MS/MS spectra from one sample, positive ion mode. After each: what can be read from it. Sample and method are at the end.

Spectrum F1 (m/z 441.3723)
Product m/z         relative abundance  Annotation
95.0859             376                 C7H11+
107.0859            128                 C8H11+
109.1014            260                 C8H13+
111.0807            181                 C7H11O+
121.1013            160                 C9H13+
133.1011            129
135.1168            251                 C10H15+
149.1324            194                 C11H17+
161.1323            173                 C12H17+
163.1479            300                 C12H19+
175.1479            218                 C13H19+
177.1636            233                 C13H21+
189.1636            216                 C14H21+
191.1793            149                 C14H23+
195.1742            222
201.1635            202                 C15H21+
203.1792            444                 C15H23+
207.1741            193
215.1792            249                 C16H23+
217.1948            236                 C16H25+
219.1742            181                 C15H23O+
221.1897            245                 C15H25O+
229.1947            179                 C17H25+
233.1898            192                 C16H25O+
247.2053            303                 C17H27O+
405.3521            134
423.3620            1000                C30H47O+ loss of H2O
441.3727            963                 C30H49O2+ (precursor)
Interpretation: [M+H]+ of C30H48O2. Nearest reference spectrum Soyaspongenol C, CC1(C)C=CC2(C)CCC3(C)C(=CCC4C5(C)CCC(O)C(C)(CO)C5CCC43C)C2C1; the fit is partial, so an isomer is as likely. (Prenol lipids). It comes off at 445 s.

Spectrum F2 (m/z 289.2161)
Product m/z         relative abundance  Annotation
81.0704             53                  C6H9+
95.0860             45                  C7H11+
97.0652             85                  C6H9O+
109.1014            44                  C8H13+
121.1015            60                  C9H13+
135.1168            47                  C10H15+
137.0964            40
147.1167            502                 C11H15+
161.1322            46                  C12H17+
171.1169            43                  C13H15+
175.1480            75                  C13H19+
189.1273            65                  C13H17O+
213.1638            128                 C16H21+ loss of C3H8O2
227.2195            103
253.1948            242                 C19H25+ loss of 2 H2O
271.2053            1000                C19H27O+ loss of H2O
289.2159            397                 C19H29O2+ (precursor)
Interpretation: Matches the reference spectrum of androstanedione. Formula C19H28O2, ion [M+H]+, structure C12CCC(=O)C1(C)CCC1C2CCC2CC(=O)CCC21C. Regioisomers cannot be ruled out by MS2. Belongs to Steroids and steroid derivatives. It comes off at 363 s.

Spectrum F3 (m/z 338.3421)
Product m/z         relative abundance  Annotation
81.0704             69                  C6H9+
83.0860             77                  C6H11+
85.1017             23                  C6H13+
95.0860             67                  C7H11+
97.0650             22                  C6H9O+
97.1015             113                 C7H13+
100.0759            42                  C5H10NO+
107.0857            17                  C8H11+
109.1014            48                  C8H13+
111.0804            16                  C7H11O+
111.1170            61                  C8H15+
114.0914            17                  C6H12NO+
121.1016            20                  C9H13+
123.1169            44                  C9H15+
125.0968            18                  C8H13O+
128.1071            41                  C7H14NO+
135.1168            61                  C10H15+
142.1225            26                  C8H16NO+
149.1323            46                  C11H17+
153.1278            20                  C10H17O+
156.1379            18                  C9H18NO+
163.1475            19                  C12H19+
170.1526            14
177.1631            14                  C13H21+
226.2155            15
303.3040            131                 C22H39+ loss of H2O + NH3
321.3148            208                 C22H41O+ loss of NH3
338.3412            1000                C22H44NO+ (precursor)
Interpretation: FA 22:1 amide, C22H43NO, [M+H]+ (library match). (fatty acid amide). It comes off at 544 s.

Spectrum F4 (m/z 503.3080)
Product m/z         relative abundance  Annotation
87.0446             136                 C4H7O2+
89.0602             1000                C4H9O2+
131.0702            63                  C6H11O3+
133.0859            913
175.0965            47                  C8H15O4+
177.1120            326                 C8H17O4+
221.1381            74                  C10H21O5+
283.1741            31                  C12H27O7+
480.2384            55
503.3144            144
Interpretation: Neutral formula C22H46O12 ([M+H]+); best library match undecaethylene glycol, SMILES O(CCOCCO)CCOCCOCCOCCOCCOCCOCCOCCOCCO. Regioisomers cannot be ruled out by MS2. Class: Organic oxygen compounds > Organooxygen compounds. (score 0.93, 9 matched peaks). It comes off at 228 s.

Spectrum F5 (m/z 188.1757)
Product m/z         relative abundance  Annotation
84.0449             32
100.0761            773                 C5H10NO+ loss of C4H12N2
114.0916            65                  C6H12NO+ loss of C3H10N2
117.1024            224                 C5H13N2O+ loss of C4H9N
142.0321            26
142.0864            32
171.1491            753                 C9H19N2O+ loss of NH3
188.1757            1000                C9H22N3O+ (precursor)
Interpretation: [M+H]+ of C9H21N3O. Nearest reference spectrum N8-Acetylspermidine, C(CCCN=C(C)O)NCCCN; the fit is partial, so an isomer is as likely. Class: Organic acids and derivatives / Carboximidic acids and derivatives. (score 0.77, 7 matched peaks). It comes off at 71 s.

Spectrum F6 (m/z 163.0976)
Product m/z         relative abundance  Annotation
81.0453             556                 C4H5N2+ loss of C4H6N2
82.0531             786
95.0610             44
98.0716             59
122.0715            635                 C6H8N3+ loss of C2H3N
123.0792            1000                C6H9N3+•
136.0869            105                 C7H10N3+ loss of HCN
140.0818            237
163.0977            750                 C8H11N4+ (precursor)
Interpretation: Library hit: CCc1noc(C2CN=CNC2)n1; C8H12N4O; [M+H-H2O]+. No standard was run, so an isomer is possible. (Organoheterocyclic compounds). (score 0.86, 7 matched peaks). It comes off at 577 s.

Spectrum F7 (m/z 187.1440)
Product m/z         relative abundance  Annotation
86.0970             430                 C5H12N+
90.9482             63
105.9352            64
113.9639            41
116.9662            42
119.9754            45
123.9454            59
128.1071            675                 C7H14NO+ loss of C2H5NO
128.9510            74
135.9451            36
144.9610            82
145.1335            1000                C7H17N2O+ loss of C2H2O
146.9616            44
163.9402            164
169.1332            37                  C9H17N2O+ loss of H2O
181.9508            92
187.1438            424                 C9H19N2O2+ (precursor)
Interpretation: [M+H]+, C9H18N2O2, CC(=O)NCCCCCNC(C)=O, N-(5-acetamidopentyl)acetamide [level 2] Isomers are not excluded. Class: Organic acids and derivatives / Carboxylic acids and derivatives. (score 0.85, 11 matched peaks). It comes off at 91 s.

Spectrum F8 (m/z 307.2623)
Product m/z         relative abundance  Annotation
81.0705             189                 C6H9+
83.0861             66                  C6H11+
85.0655             63                  C5H9O+
93.0703             45                  C7H9+
95.0860             274                 C7H11+
99.0809             193                 C6H11O+
105.0701            62                  C8H9+
107.0858            68                  C8H11+
109.1014            97                  C8H13+
113.0964            329
119.0853            36                  C9H11+
121.1017            65                  C9H13+
133.1011            42
135.1167            55                  C10H15+
147.1171            38                  C11H15+
149.1324            50                  C11H17+
159.1165            21                  C12H15+
161.1324            69                  C12H17+
163.1487            94                  C12H19+
173.1324            38
175.1479            43
177.1638            21
179.1427            18                  C12H19O+
187.1478            49
189.1637            47
207.1743            21
289.2524            384                 C20H33O+ loss of H2O
307.2628            1000                C20H35O2+ (precursor)
Interpretation: C20H34O2, [M+H]+: FA 20:3 or an isomer (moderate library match). (fatty acid). It comes off at 361 s.

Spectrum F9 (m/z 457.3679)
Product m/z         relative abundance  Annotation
89.0603             58
95.0860             85                  C7H11+
107.0858            43                  C8H11+
109.1015            66                  C8H13+
121.1012            49                  C9H13+
135.1167            62                  C10H15+
149.1325            60                  C11H17+
161.1327            42                  C12H17+
163.1479            135                 C12H19+
175.1481            40                  C13H19+
177.1637            73                  C13H21+
189.1636            97                  C14H21+
191.1794            217                 C14H23+
203.1794            226                 C15H23+
205.1952            58                  C15H25+
217.1944            93                  C16H25+
221.1899            42                  C15H25O+
231.2099            79                  C17H27+
249.1840            52                  C16H25O2+
297.2565            37                  C22H33+
393.3498            75
411.3617            1000                C29H47O+ loss of CH2O2
439.3575            291                 C30H47O2+ loss of H2O
Interpretation: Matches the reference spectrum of Ursolic acid. Formula C30H48O3, ion [M+H]+, structure CC1CCC2(C(=O)O)CCC3(C)C(=CCC4C5(C)CCC(O)C(C)(C)C5CCC43C)C2C1C. The spectrum does not separate it from Oleanolic acid (CC1(C)CCC2(C(=O)O)CCC3(C)C(=CCC4C5(C)CCC(O)C(C)(C)C5CCC43C)C2C1). Compound class: Lipids and lipid-like molecules / Prenol lipids. It comes off at 475 s.

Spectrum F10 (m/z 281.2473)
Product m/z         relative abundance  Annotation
79.0548             111                 C6H7+
81.0704             746                 C6H9+
83.0861             536                 C6H11+
95.0859             492                 C7H11+
97.1016             594                 C7H13+
105.0702            83                  C8H9+
107.0858            315                 C8H11+
109.1014            417                 C8H13+
111.1171            292                 C8H15+
119.0857            144                 C9H11+
121.1013            151                 C9H13+
123.1169            531                 C9H15+
133.1012            248
135.1169            117                 C10H15+
137.1324            114                 C10H17+
141.1273            1000                C9H17O+
147.1167            174                 C11H15+
149.1324            106                 C11H17+
151.1116            100                 C10H15O+
161.1324            158
163.1481            114                 C12H19+
165.1274            87                  C11H17O+
175.1481            126
235.2418            85                  C17H31+ loss of CH2O2
245.2261            315                 C18H29+ loss of 2 H2O
253.2523            156                 C17H33O+ loss of CO
263.2366            203                 C18H31O+ loss of H2O
281.2473            149                 C18H33O2+ (precursor)
Interpretation: C18H33O2+ fits the precursor and fragments; [M+H]+ of C18H32O2. Structure not assigned. It comes off at 441 s.

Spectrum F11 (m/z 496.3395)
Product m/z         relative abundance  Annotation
86.0969             55                  C5H12N+
104.1073            734                 C5H14NO+
184.0733            854                 C5H15NO4P+
478.3289            174                 C24H49NO6P+ loss of H2O
496.3395            1000                C24H51NO7P+ (precursor)
Interpretation: Fragments are those of a lysophosphatidylcholine. Mass fits LPC 16:0, C24H50NO7P, as [M+H]+. It comes off at 393 s.

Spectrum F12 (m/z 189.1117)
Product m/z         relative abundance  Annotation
81.0702             45                  C6H9+
83.0861             183                 C6H11+
97.1016             681                 C7H13+ loss of C2H4O4
107.0858            174                 C8H11+ loss of CH6O4
125.0962            1000                C8H13O+ loss of CH2O2 + H2O
135.0802            69                  C9H11O+ loss of 3 H2O
143.1068            60                  C8H15O2+ loss of CH2O2
144.0804            65
153.0907            98                  C9H13O2+ loss of 2 H2O
171.1012            165                 C9H15O3+ loss of H2O
189.1120            542                 C9H17O4+ (precursor)
Interpretation: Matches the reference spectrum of Azelaic acid. Formula C9H16O4, ion [M+H]+, structure O=C(O)CCCCCCCC(=O)O. Compound class: Fatty Acyls. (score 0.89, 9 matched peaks). It comes off at 224 s.

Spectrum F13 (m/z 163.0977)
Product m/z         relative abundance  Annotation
81.0453             500                 C4H5N2+ loss of C4H6N2
82.0531             746
95.0609             40
98.0715             57
122.0715            546                 C6H8N3+ loss of C2H3N
123.0792            1000                C6H9N3+•
136.0869            103                 C7H10N3+ loss of HCN
140.0818            206
163.0977            652                 C8H11N4+ (precursor)
Interpretation: C8H12N4O, [M+H-H2O]+, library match (level 2). SMILES CCc1noc(C2CN=CNC2)n1. Compound class: Organoheterocyclic compounds. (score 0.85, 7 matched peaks). It comes off at 642 s.

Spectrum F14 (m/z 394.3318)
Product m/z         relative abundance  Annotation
86.0969             646                 C5H12N+
132.1019            1000                C6H14NO2+
227.2004            66                  C14H27O2+
245.2260            36                  C18H29+
263.2365            32
348.3257            137                 C23H42NO+ loss of CH2O2
394.3287            172                 C24H44NO3+ (precursor)
Interpretation: Lipid FA 18:2 amide of leucine (C24H43NO3, [M+H]+), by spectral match. Compound class: N-acyl amide. It comes off at 477 s.

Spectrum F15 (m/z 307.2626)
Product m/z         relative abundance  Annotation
81.0704             820                 C6H9+
83.0860             93                  C6H11+
95.0859             1000                C7H11+
107.0858            101                 C8H11+
109.1014            693                 C8H13+
121.1012            159                 C9H13+
123.1169            531                 C9H15+
131.0855            96                  C10H11+
133.1009            81
135.1168            123                 C10H15+
137.1324            322                 C10H17+
145.1011            94                  C11H13+
147.1167            97                  C11H15+
149.1324            96                  C11H17+
151.1479            156                 C11H19+
159.1165            107                 C12H15+
161.1323            106                 C12H17+
163.1478            132                 C12H19+
165.1272            91                  C11H17O+
173.1324            175
177.1273            96                  C12H17O+
177.1636            139                 C13H21+
179.1431            105                 C12H19O+
187.1477            110
191.1431            79                  C13H19O+
243.2104            468                 C18H27+ loss of C2H8O2
261.2209            515                 C18H29O+ loss of C2H6O
307.2627            990                 C20H35O2+ (precursor)
Interpretation: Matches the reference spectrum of FA 18:3 ethyl ester: C20H34O2, ion [M+H]+. The chain is known only by its carbons and double bonds. Compound class: fatty acid ester. It comes off at 465 s.

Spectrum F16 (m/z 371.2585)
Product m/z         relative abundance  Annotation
81.0705             11
89.0602             60
95.0860             12                  C7H11+
97.0653             10                  C6H9O+
107.0860            8                   C8H11+
109.1014            11
121.1013            10                  C9H13+
133.0859            48
135.1169            10                  C10H15+
147.0802            9                   C10H11O+
149.0960            8                   C10H13O+
149.1326            6                   C11H17+
153.0910            9                   C9H13O2+
161.0960            16                  C11H13O+
163.1118            10                  C11H15O+
175.1114            13                  C12H15O+
175.1483            9                   C13H19+
177.1122            19
177.1271            7                   C12H17O+
189.1266            7                   C13H17O+
199.1475            12                  C15H19+
217.1585            18                  C15H21O+
235.1691            150                 C15H23O2+
313.2169            6                   C21H29O2+ loss of C3H6O
325.2526            7
335.2359            21                  C24H31O+ loss of 2 H2O
353.2472            55                  C24H33O2+ loss of H2O
371.2583            1000                C24H35O3+ (precursor)
Interpretation: [M+H]+ of C24H34O3; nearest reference CC(CCC(=O)O)C1CCC2C3=CC=C4CC(=O)CCC4(C)C3CCC21C, or a close isomer. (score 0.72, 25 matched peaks). It comes off at 394 s.

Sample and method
Species: Homo sapiens
Acquired on: Q Exactive
Sample metadata: method: Q Exactive; material: feces
Dataset: AMG SeedGrant
